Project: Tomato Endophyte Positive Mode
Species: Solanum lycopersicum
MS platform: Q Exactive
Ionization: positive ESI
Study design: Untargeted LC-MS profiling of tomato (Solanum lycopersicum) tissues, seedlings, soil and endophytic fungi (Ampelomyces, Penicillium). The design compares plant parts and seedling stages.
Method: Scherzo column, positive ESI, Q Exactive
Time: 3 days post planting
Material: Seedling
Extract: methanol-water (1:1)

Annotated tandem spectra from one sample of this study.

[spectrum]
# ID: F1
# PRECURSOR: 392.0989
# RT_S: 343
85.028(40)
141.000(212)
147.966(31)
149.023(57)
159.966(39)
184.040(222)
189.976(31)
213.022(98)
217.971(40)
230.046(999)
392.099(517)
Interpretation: No confident match or formula.

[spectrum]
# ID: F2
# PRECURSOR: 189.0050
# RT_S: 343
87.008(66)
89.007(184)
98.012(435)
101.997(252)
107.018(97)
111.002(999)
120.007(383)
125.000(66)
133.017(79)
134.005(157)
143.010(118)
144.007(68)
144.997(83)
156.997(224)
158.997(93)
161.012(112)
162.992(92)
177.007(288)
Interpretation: No confident match or formula.

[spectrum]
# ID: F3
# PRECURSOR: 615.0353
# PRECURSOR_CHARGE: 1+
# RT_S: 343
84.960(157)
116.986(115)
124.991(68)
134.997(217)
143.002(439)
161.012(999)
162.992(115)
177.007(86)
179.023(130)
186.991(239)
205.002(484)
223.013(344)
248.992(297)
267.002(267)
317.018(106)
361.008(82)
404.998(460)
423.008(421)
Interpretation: Unassigned.

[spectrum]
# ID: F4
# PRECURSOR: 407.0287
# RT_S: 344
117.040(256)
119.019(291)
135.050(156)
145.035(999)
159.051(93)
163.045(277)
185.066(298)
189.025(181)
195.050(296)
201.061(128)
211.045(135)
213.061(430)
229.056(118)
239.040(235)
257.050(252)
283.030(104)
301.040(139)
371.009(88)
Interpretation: Not annotated.

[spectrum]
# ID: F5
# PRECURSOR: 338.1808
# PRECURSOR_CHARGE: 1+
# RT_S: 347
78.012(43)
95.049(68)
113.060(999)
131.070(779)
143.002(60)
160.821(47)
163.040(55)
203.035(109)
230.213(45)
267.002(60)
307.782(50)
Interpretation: Ion formula C14H28NO8+; adduct and structure open.
Ranked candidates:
- CC(=O)OC1CC(O)OC(C)C1OC1CC(O)C(O)C(C)O1 as [M+NH4]+: 7%
- beta-Tyvp-(1->3)-GalpN6,OMe2, COCC1OC(OC)C(N)C(OC2OC(C)C(O)CC2O)C1O as [M+H]+: 4%
- not listed: 89%
Annotated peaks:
- 95.049 C6H7O+
- 113.060 C6H9O2+
- 131.070 C6H11O3+
- 163.040 C9H7O3+

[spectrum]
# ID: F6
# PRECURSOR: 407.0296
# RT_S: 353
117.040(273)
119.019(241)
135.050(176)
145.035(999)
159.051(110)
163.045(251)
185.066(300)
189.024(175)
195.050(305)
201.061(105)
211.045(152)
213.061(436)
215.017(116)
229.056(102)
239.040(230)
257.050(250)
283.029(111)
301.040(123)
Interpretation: Unassigned.

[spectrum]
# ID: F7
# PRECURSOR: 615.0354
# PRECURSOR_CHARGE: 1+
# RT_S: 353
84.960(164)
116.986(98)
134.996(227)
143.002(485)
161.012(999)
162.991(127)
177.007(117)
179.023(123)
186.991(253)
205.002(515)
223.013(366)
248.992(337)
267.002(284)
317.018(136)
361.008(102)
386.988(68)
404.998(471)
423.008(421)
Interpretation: No confident match or formula.

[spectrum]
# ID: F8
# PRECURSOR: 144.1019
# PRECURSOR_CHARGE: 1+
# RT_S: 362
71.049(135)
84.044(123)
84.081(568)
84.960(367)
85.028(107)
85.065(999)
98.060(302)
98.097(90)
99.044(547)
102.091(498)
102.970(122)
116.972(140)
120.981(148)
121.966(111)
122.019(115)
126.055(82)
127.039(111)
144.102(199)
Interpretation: Ion formula C7H14NO2+; adduct and structure open.
Annotated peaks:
- 71.049 C4H7O+ (loss of C3H7NO)
- 84.044 C4H6NO+ (loss of C3H8O)
- 84.081 C5H10N+ (loss of C2H4O2)
- 85.028 C4H5O2+ (loss of C3H9N)
- 85.065 C5H9O+ (loss of C2H5NO)
- 98.060 C5H8NO+ (loss of C2H6O)
- 98.097 C6H12N+ (loss of CH2O2)
- 99.044 C5H7O2+ (loss of C2H7N)
- 102.091 C5H12NO+ (loss of C2H2O)
- 144.102 C7H14NO2+ precursor
